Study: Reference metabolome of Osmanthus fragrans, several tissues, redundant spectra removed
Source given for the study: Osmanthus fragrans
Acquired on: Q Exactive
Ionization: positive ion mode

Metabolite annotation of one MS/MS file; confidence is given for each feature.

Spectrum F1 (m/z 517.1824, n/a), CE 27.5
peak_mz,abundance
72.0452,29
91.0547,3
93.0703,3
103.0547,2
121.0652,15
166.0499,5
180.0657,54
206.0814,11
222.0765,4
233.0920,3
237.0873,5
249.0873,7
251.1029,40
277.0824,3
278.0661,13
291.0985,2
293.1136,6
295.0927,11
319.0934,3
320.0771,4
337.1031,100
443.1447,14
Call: C25H29N2O10+; most likely C25H28N2O10 as [M+H]+. No structure assigned. Confidence 0.96.
Peak assignments: m/z 72.0452 C3H6NO+; m/z 121.0652 C8H9O+; m/z 166.0499 C8H8NO3+; m/z 180.0657 C9H10NO3+; m/z 206.0814 C11H12NO3+; m/z 222.0765 C11H12NO4+; m/z 237.0873 C11H13N2O4+; m/z 249.0873 C12H13N2O4+; m/z 251.1029 C12H15N2O4+; m/z 278.0661 C13H12NO6+; m/z 293.1136 C14H17N2O5+; m/z 295.0927 C13H15N2O6+; m/z 320.0771 C15H14NO7+; m/z 337.1031 C15H17N2O7+; m/z 443.1447 C22H23N2O8+ (C3H6O2 lost)

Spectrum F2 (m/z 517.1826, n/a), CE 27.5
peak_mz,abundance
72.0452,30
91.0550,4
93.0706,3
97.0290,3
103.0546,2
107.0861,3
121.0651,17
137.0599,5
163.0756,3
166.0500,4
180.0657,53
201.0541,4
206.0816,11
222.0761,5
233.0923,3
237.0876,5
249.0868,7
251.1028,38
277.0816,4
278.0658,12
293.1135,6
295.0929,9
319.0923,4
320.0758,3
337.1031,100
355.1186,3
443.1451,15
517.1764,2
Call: C25H29N2O10+; most likely C25H28N2O10 as [M+H]+. No structure assigned. Confidence 0.96.
Peak assignments: m/z 72.0452 C3H6NO+; m/z 121.0651 C8H9O+; m/z 137.0599 C8H9O2+; m/z 166.0500 C8H8NO3+; m/z 180.0657 C9H10NO3+; m/z 206.0816 C11H12NO3+; m/z 222.0761 C11H12NO4+; m/z 237.0876 C11H13N2O4+; m/z 249.0868 C12H13N2O4+; m/z 251.1028 C12H15N2O4+; m/z 277.0816 C13H13N2O5+; m/z 278.0658 C13H12NO6+; m/z 293.1135 C14H17N2O5+; m/z 295.0929 C13H15N2O6+; m/z 337.1031 C15H17N2O7+; m/z 443.1451 C22H23N2O8+ (C3H6O2 lost)

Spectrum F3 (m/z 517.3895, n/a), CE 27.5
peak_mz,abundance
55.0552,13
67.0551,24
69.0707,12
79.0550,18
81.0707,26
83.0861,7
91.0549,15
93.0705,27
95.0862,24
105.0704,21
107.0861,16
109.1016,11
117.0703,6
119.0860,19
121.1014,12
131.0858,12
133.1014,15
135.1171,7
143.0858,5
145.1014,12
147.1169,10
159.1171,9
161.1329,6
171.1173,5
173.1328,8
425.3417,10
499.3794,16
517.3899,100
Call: Composition C32H53O5+; not identified further. Confidence 0.98.
Peak assignments: m/z 55.0552 C4H7+; m/z 67.0551 C5H7+; m/z 69.0707 C5H9+; m/z 79.0550 C6H7+; m/z 81.0707 C6H9+; m/z 83.0861 C6H11+; m/z 91.0549 C7H7+; m/z 93.0705 C7H9+; m/z 95.0862 C7H11+; m/z 105.0704 C8H9+; m/z 107.0861 C8H11+; m/z 109.1016 C8H13+; m/z 117.0703 C9H9+; m/z 119.0860 C9H11+; m/z 121.1014 C9H13+; m/z 131.0858 C10H11+; m/z 133.1014 C10H13+; m/z 135.1171 C10H15+; m/z 143.0858 C11H11+; m/z 145.1014 C11H13+; m/z 147.1169 C11H15+; m/z 159.1171 C12H15+; m/z 161.1329 C12H17+; m/z 171.1173 C13H15+; m/z 173.1328 C13H17+; m/z 425.3417 C29H45O2+ (C3H8O3 lost); m/z 499.3794 C32H51O4+ (H2O lost); m/z 517.3899 C32H53O5+ (precursor)

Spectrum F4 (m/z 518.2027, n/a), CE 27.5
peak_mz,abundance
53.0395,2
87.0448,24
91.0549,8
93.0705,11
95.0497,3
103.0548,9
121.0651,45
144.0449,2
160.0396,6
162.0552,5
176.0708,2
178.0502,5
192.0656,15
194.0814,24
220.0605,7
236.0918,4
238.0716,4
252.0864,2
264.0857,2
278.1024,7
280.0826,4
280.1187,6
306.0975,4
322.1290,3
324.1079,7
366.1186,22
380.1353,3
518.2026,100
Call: Composition C26H32NO10+; not identified further. Confidence 0.95.
Peak assignments: m/z 87.0448 C4H7O2+; m/z 91.0549 C7H7+; m/z 93.0705 C7H9+; m/z 95.0497 C6H7O+; m/z 103.0548 C8H7+; m/z 121.0651 C8H9O+; m/z 144.0449 C9H6NO+; m/z 160.0396 C9H6NO2+; m/z 162.0552 C9H8NO2+; m/z 176.0708 C10H10NO2+; m/z 178.0502 C9H8NO3+; m/z 192.0656 C10H10NO3+; m/z 194.0814 C10H12NO3+; m/z 220.0605 C11H10NO4+; m/z 236.0918 C12H14NO4+; m/z 238.0716 C11H12NO5+; m/z 252.0864 C12H14NO5+; m/z 278.1024 C14H16NO5+; m/z 280.0826 C13H14NO6+; m/z 280.1187 C14H18NO5+; m/z 306.0975 C15H16NO6+; m/z 322.1290 C16H20NO6+; m/z 324.1079 C15H18NO7+; m/z 366.1186 C17H20NO8+; m/z 380.1353 C18H22NO8+; m/z 518.2026 C26H32NO10+ (precursor)

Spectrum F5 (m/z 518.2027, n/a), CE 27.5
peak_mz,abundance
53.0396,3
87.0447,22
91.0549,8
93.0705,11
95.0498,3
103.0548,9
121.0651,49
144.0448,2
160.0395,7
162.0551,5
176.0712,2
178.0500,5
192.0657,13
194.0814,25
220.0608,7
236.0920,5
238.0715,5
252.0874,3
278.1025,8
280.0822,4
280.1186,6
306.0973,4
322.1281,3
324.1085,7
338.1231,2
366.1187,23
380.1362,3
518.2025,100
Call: Composition C26H32NO10+; not identified further. Confidence 0.95.
Peak assignments: m/z 53.0396 C4H5+; m/z 87.0447 C4H7O2+; m/z 91.0549 C7H7+; m/z 93.0705 C7H9+; m/z 95.0498 C6H7O+; m/z 103.0548 C8H7+; m/z 121.0651 C8H9O+; m/z 160.0395 C9H6NO2+; m/z 162.0551 C9H8NO2+; m/z 176.0712 C10H10NO2+; m/z 178.0500 C9H8NO3+; m/z 192.0657 C10H10NO3+; m/z 194.0814 C10H12NO3+; m/z 220.0608 C11H10NO4+; m/z 236.0920 C12H14NO4+; m/z 238.0715 C11H12NO5+; m/z 252.0874 C12H14NO5+; m/z 278.1025 C14H16NO5+; m/z 280.0822 C13H14NO6+; m/z 280.1186 C14H18NO5+; m/z 306.0973 C15H16NO6+; m/z 324.1085 C15H18NO7+; m/z 338.1231 C16H20NO7+; m/z 366.1187 C17H20NO8+; m/z 380.1362 C18H22NO8+; m/z 518.2025 C26H32NO10+ (precursor)

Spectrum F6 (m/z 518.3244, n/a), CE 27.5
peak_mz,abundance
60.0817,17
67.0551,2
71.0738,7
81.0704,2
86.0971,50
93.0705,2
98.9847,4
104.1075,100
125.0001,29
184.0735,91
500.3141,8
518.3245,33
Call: Fragments are those of a lysophosphatidylcholine. Mass fits LPC 18:3, C26H48NO7P, as [M+H]+. The chain is known only by its carbons and double bonds.
Peak assignments: m/z 60.0817 C3H10N+; m/z 86.0971 C5H12N+; m/z 98.9847 H4O4P+; m/z 104.1075 C5H14NO+; m/z 125.0001 C2H6O4P+; m/z 184.0735 C5H15NO4P+; m/z 500.3141 C26H47NO6P+ (H2O lost); m/z 518.3245 C26H49NO7P+ (precursor)

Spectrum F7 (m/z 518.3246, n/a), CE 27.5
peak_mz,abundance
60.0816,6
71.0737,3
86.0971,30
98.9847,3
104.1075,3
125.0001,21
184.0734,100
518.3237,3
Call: [M+H]+ of LPC 18:3, C26H48NO7P (rule-based lipid annotation).
Peak assignments: m/z 60.0816 C3H10N+; m/z 86.0971 C5H12N+; m/z 125.0001 C2H6O4P+; m/z 184.0734 C5H15NO4P+; m/z 518.3237 C26H49NO7P+ (precursor)

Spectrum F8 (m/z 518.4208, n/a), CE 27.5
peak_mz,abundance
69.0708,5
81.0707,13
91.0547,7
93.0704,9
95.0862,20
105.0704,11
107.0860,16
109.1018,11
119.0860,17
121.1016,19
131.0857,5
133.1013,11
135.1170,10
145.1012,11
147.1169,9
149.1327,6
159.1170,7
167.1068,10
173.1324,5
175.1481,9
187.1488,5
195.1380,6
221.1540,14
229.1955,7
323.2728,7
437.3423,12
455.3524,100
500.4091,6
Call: Formula only (level 4): C32H55NO4, [M+H]+.
Peak assignments: m/z 69.0708 C5H9+; m/z 81.0707 C6H9+; m/z 91.0547 C7H7+; m/z 93.0704 C7H9+; m/z 95.0862 C7H11+; m/z 105.0704 C8H9+; m/z 107.0860 C8H11+; m/z 109.1018 C8H13+; m/z 119.0860 C9H11+; m/z 121.1016 C9H13+; m/z 131.0857 C10H11+; m/z 133.1013 C10H13+; m/z 135.1170 C10H15+; m/z 145.1012 C11H13+; m/z 147.1169 C11H15+; m/z 149.1327 C11H17+; m/z 159.1170 C12H15+; m/z 167.1068 C10H15O2+; m/z 173.1324 C13H17+; m/z 175.1481 C13H19+; m/z 187.1488 C14H19+; m/z 195.1380 C12H19O2+; m/z 221.1540 C14H21O2+; m/z 229.1955 C17H25+; m/z 437.3423 C30H45O2+ (C2H11NO2 lost); m/z 455.3524 C30H47O3+ (C2H9NO lost)

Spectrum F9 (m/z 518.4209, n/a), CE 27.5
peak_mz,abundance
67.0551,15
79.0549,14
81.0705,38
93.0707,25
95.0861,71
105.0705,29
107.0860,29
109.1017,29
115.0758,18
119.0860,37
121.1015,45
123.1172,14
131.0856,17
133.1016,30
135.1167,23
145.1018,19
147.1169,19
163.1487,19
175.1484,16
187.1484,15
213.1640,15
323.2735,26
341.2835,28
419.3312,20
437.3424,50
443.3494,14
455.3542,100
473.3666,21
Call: Level 4: C32H56NO4+.
Peak assignments: m/z 67.0551 C5H7+; m/z 79.0549 C6H7+; m/z 81.0705 C6H9+; m/z 93.0707 C7H9+; m/z 95.0861 C7H11+; m/z 105.0705 C8H9+; m/z 107.0860 C8H11+; m/z 109.1017 C8H13+; m/z 115.0758 C6H11O2+; m/z 119.0860 C9H11+; m/z 121.1015 C9H13+; m/z 123.1172 C9H15+; m/z 131.0856 C10H11+; m/z 133.1016 C10H13+; m/z 135.1167 C10H15+; m/z 145.1018 C11H13+; m/z 147.1169 C11H15+; m/z 163.1487 C12H19+; m/z 175.1484 C13H19+; m/z 187.1484 C14H19+; m/z 213.1640 C16H21+; m/z 419.3312 C30H43O+ (C2H13NO3 lost); m/z 437.3424 C30H45O2+ (C2H11NO2 lost); m/z 455.3542 C30H47O3+ (C2H9NO lost)

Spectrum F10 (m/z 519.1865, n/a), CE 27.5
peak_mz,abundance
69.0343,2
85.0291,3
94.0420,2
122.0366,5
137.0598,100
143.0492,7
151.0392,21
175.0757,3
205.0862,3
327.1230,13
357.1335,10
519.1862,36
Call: Composition C26H31O11+; not identified further. Confidence 0.97.
Peak assignments: m/z 137.0598 C8H9O2+; m/z 143.0492 C10H7O+; m/z 151.0392 C8H7O3+; m/z 327.1230 C19H19O5+; m/z 357.1335 C20H21O6+; m/z 519.1862 C26H31O11+ (precursor)

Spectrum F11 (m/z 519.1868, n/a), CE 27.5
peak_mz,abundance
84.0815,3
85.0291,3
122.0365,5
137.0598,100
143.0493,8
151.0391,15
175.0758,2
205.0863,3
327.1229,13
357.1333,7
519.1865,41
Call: Composition C26H31O11+; not identified further. Confidence 0.97.
Peak assignments: m/z 137.0598 C8H9O2+; m/z 143.0493 C10H7O+; m/z 151.0391 C8H7O3+; m/z 327.1229 C19H19O5+; m/z 357.1333 C20H21O6+; m/z 519.1865 C26H31O11+ (precursor)

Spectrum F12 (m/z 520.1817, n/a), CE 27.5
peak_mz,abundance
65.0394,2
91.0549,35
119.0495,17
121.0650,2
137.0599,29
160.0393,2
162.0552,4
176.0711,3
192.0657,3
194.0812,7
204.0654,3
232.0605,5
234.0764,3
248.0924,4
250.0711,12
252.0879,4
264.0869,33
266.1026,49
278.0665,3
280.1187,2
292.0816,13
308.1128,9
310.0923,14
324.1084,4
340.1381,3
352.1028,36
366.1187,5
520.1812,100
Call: Best ion formula, uncertain: C25H30NO11+. Confidence 0.83.
Peak assignments: m/z 65.0394 C5H5+; m/z 91.0549 C7H7+; m/z 119.0495 C8H7O+; m/z 121.0650 C8H9O+; m/z 137.0599 C8H9O2+; m/z 162.0552 C9H8NO2+; m/z 176.0711 C10H10NO2+; m/z 192.0657 C10H10NO3+; m/z 194.0812 C10H12NO3+; m/z 204.0654 C11H10NO3+; m/z 232.0605 C12H10NO4+; m/z 234.0764 C12H12NO4+; m/z 248.0924 C13H14NO4+; m/z 250.0711 C12H12NO5+; m/z 252.0879 C12H14NO5+; m/z 264.0869 C13H14NO5+; m/z 266.1026 C13H16NO5+; m/z 278.0665 C13H12NO6+; m/z 292.0816 C14H14NO6+; m/z 308.1128 C15H18NO6+; m/z 310.0923 C14H16NO7+; m/z 324.1084 C15H18NO7+; m/z 352.1028 C16H18NO8+; m/z 366.1187 C17H20NO8+; m/z 520.1812 C25H30NO11+ (precursor)

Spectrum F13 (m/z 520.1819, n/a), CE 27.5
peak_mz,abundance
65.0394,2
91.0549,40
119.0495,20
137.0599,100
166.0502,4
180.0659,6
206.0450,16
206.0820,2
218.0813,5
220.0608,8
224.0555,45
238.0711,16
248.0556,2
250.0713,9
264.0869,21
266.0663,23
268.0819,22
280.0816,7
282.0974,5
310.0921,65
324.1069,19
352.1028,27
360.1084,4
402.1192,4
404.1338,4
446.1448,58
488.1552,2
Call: Best ion formula, uncertain: C25H30NO11+. Confidence 0.61.
Peak assignments: m/z 91.0549 C7H7+; m/z 119.0495 C8H7O+; m/z 137.0599 C8H9O2+; m/z 166.0502 C8H8NO3+; m/z 180.0659 C9H10NO3+; m/z 206.0450 C10H8NO4+; m/z 218.0813 C12H12NO3+; m/z 220.0608 C11H10NO4+; m/z 224.0555 C10H10NO5+; m/z 238.0711 C11H12NO5+; m/z 250.0713 C12H12NO5+; m/z 264.0869 C13H14NO5+; m/z 266.0663 C12H12NO6+; m/z 268.0819 C12H14NO6+; m/z 280.0816 C13H14NO6+; m/z 282.0974 C13H16NO6+; m/z 310.0921 C14H16NO7+; m/z 352.1028 C16H18NO8+; m/z 404.1338 C20H22NO8+; m/z 446.1448 C22H24NO9+ (C3H6O2 lost)

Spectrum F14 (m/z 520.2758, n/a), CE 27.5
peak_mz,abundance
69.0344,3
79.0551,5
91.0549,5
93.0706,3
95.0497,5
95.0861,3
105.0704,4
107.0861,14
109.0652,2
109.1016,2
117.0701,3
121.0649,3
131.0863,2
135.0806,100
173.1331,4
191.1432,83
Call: C24H42NO11+; most likely C24H38O11 as [M+NH4]+. No structure assigned. Likely class: Fatty Acyls. Confidence 0.99.
Possible structures for C24H38O11 [M+NH4]+ (probability): CC1=C(C=CC(C)OC2OC(COC3OCC(O)C(O)C3O)C(O)C(O)C2O)C(C)(C)CC(=O)C1, p=0.10; CC1=C(C=CC(C)OC2OC(CO)C(O)C(O)C2OC2OCC(O)(CO)C2O)C(C)(C)CC(=O)C1, p=0.10; CC(=O)C=CC1=C(C)C(OC2OC(COC3OCC(O)C(O)C3O)C(O)C(O)C2O)CCC1(C)C, p=0.04; something else, p=0.76
Peak assignments: m/z 79.0551 C6H7+; m/z 91.0549 C7H7+; m/z 95.0497 C6H7O+; m/z 105.0704 C8H9+; m/z 107.0861 C8H11+; m/z 135.0806 C9H11O+; m/z 173.1331 C13H17+; m/z 191.1432 C13H19O+

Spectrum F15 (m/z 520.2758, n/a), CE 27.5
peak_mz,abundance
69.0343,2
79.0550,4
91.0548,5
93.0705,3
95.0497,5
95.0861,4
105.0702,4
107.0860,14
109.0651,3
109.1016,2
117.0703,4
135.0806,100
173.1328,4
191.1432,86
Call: C24H42NO11+; most likely C24H38O11 as [M+NH4]+. No structure assigned. Likely class: Fatty Acyls. Confidence 0.99.
Possible structures for C24H38O11 [M+NH4]+ (probability): CC1=C(C=CC(C)OC2OC(COC3OCC(O)C(O)C3O)C(O)C(O)C2O)C(C)(C)CC(=O)C1, p=0.10; CC1=C(C=CC(C)OC2OC(CO)C(O)C(O)C2OC2OCC(O)(CO)C2O)C(C)(C)CC(=O)C1, p=0.10; CC(=O)C=CC1=C(C)C(OC2OC(COC3OCC(O)C(O)C3O)C(O)C(O)C2O)CCC1(C)C, p=0.04; something else, p=0.76
Peak assignments: m/z 79.0550 C6H7+; m/z 91.0548 C7H7+; m/z 95.0497 C6H7O+; m/z 95.0861 C7H11+; m/z 107.0860 C8H11+; m/z 117.0703 C9H9+; m/z 135.0806 C9H11O+; m/z 173.1328 C13H17+; m/z 191.1432 C13H19O+

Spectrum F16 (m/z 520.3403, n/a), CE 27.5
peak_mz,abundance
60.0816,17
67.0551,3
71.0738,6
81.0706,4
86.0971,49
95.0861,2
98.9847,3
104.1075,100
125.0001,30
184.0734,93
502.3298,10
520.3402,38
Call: Fragments are those of a lysophosphatidylcholine. Mass fits LPC 18:2, C26H50NO7P, as [M+H]+.
Peak assignments: m/z 60.0816 C3H10N+; m/z 86.0971 C5H12N+; m/z 104.1075 C5H14NO+; m/z 125.0001 C2H6O4P+; m/z 184.0734 C5H15NO4P+; m/z 502.3298 C26H49NO6P+ (H2O lost); m/z 520.3402 C26H51NO7P+ (precursor)

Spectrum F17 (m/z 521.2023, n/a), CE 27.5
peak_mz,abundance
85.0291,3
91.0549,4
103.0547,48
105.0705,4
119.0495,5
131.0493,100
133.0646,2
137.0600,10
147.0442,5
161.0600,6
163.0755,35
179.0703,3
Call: Composition C26H33O11+; not identified further. Confidence 1.00.
Peak assignments: m/z 103.0547 C8H7+; m/z 119.0495 C8H7O+; m/z 131.0493 C9H7O+; m/z 137.0600 C8H9O2+; m/z 147.0442 C9H7O2+; m/z 161.0600 C10H9O2+; m/z 163.0755 C10H11O2+

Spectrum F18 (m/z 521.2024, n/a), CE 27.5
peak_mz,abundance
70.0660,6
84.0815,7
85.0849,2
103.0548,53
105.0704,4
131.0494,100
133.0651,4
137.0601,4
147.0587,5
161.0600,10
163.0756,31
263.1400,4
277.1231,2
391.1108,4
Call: Composition C26H33O11+; not identified further. Confidence 1.00.
Peak assignments: m/z 103.0548 C8H7+; m/z 105.0704 C8H9+; m/z 131.0494 C9H7O+; m/z 137.0601 C8H9O2+; m/z 161.0600 C10H9O2+; m/z 163.0756 C10H11O2+

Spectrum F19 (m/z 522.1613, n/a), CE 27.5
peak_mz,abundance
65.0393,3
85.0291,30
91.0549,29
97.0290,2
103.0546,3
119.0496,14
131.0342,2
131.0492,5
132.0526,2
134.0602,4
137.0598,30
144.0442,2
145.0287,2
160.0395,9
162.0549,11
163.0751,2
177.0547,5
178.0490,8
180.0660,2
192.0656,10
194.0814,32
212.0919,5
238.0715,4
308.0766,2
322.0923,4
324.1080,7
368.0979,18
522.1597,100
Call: Best ion formula, uncertain: C24H28NO12+. Confidence 0.59.
Peak assignments: m/z 65.0393 C5H5+; m/z 85.0291 C4H5O2+; m/z 91.0549 C7H7+; m/z 97.0290 C5H5O2+; m/z 103.0546 C8H7+; m/z 119.0496 C8H7O+; m/z 131.0342 C5H7O4+; m/z 131.0492 C9H7O+; m/z 134.0602 C8H8NO+; m/z 137.0598 C8H9O2+; m/z 144.0442 C9H6NO+; m/z 145.0287 C9H5O2+; m/z 160.0395 C9H6NO2+; m/z 162.0549 C9H8NO2+; m/z 163.0751 C10H11O2+; m/z 177.0547 C10H9O3+; m/z 180.0660 C9H10NO3+; m/z 192.0656 C10H10NO3+; m/z 194.0814 C10H12NO3+; m/z 212.0919 C10H14NO4+; m/z 238.0715 C11H12NO5+; m/z 308.0766 C14H14NO7+; m/z 322.0923 C15H16NO7+; m/z 324.1080 C15H18NO7+; m/z 368.0979 C16H18NO9+; m/z 522.1597 C24H28NO12+ (precursor)

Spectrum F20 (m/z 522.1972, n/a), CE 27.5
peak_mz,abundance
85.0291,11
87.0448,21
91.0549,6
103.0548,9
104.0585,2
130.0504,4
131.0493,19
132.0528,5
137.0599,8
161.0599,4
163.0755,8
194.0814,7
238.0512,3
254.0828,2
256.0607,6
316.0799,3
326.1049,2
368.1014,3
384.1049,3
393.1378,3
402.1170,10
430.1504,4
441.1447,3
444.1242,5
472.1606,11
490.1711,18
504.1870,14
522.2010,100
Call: Best ion formula, uncertain: C25H32NO11+. Confidence 0.83.
Peak assignments: m/z 85.0291 C4H5O2+; m/z 87.0448 C4H7O2+; m/z 91.0549 C7H7+; m/z 103.0548 C8H7+; m/z 130.0504 C5H8NO3+; m/z 131.0493 C9H7O+; m/z 137.0599 C8H9O2+; m/z 161.0599 C10H9O2+; m/z 163.0755 C10H11O2+; m/z 194.0814 C10H12NO3+; m/z 238.0512 C14H8NO3+; m/z 254.0828 C15H12NO3+; m/z 256.0607 C14H10NO4+; m/z 316.0799 C13H16O9+•; m/z 384.1049 C17H20O10+•; m/z 402.1170 C17H22O11+•; m/z 430.1504 C22H24NO8+ (C3H8O3 lost); m/z 472.1606 C24H26NO9+ (CH6O2 lost); m/z 490.1711 C24H28NO10+ (CH4O lost); m/z 504.1870 C25H30NO10+ (H2O lost); m/z 522.2010 C25H32NO11+ (precursor)

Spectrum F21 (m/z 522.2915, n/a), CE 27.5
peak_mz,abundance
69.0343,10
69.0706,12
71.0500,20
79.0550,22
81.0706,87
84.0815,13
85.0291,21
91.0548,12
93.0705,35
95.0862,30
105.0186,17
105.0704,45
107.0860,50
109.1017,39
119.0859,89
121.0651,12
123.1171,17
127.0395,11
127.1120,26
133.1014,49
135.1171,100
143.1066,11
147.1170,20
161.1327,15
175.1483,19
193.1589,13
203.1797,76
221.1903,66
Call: Composition C24H44NO11+; not identified further. Confidence 0.95.
Peak assignments: m/z 69.0343 C4H5O+; m/z 69.0706 C5H9+; m/z 71.0500 C4H7O+; m/z 79.0550 C6H7+; m/z 81.0706 C6H9+; m/z 85.0291 C4H5O2+; m/z 91.0548 C7H7+; m/z 93.0705 C7H9+; m/z 95.0862 C7H11+; m/z 105.0186 C3H5O4+; m/z 105.0704 C8H9+; m/z 107.0860 C8H11+; m/z 109.1017 C8H13+; m/z 119.0859 C9H11+; m/z 121.0651 C8H9O+; m/z 123.1171 C9H15+; m/z 127.0395 C6H7O3+; m/z 127.1120 C8H15O+; m/z 133.1014 C10H13+; m/z 135.1171 C10H15+; m/z 143.1066 C8H15O2+; m/z 147.1170 C11H15+; m/z 161.1327 C12H17+; m/z 175.1483 C13H19+; m/z 193.1589 C13H21O+; m/z 203.1797 C15H23+; m/z 221.1903 C15H25O+

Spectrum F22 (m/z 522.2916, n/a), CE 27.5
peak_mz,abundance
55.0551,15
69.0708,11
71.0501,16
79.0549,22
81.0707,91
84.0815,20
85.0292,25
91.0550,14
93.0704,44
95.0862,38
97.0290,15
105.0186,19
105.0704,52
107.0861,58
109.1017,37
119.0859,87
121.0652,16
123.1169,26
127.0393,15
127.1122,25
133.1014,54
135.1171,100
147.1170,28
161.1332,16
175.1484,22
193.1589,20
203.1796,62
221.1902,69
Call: C24H44NO11+; most likely C24H40O11 as [M+NH4]+. No structure assigned. Confidence 0.93.
Peak assignments: m/z 55.0551 C4H7+; m/z 69.0708 C5H9+; m/z 71.0501 C4H7O+; m/z 79.0549 C6H7+; m/z 81.0707 C6H9+; m/z 85.0292 C4H5O2+; m/z 91.0550 C7H7+; m/z 93.0704 C7H9+; m/z 95.0862 C7H11+; m/z 97.0290 C5H5O2+; m/z 105.0186 C3H5O4+; m/z 105.0704 C8H9+; m/z 107.0861 C8H11+; m/z 109.1017 C8H13+; m/z 119.0859 C9H11+; m/z 121.0652 C8H9O+; m/z 123.1169 C9H15+; m/z 127.0393 C6H7O3+; m/z 127.1122 C8H15O+; m/z 133.1014 C10H13+; m/z 135.1171 C10H15+; m/z 147.1170 C11H15+; m/z 161.1332 C12H17+; m/z 175.1484 C13H19+; m/z 193.1589 C13H21O+; m/z 203.1796 C15H23+; m/z 221.1902 C15H25O+
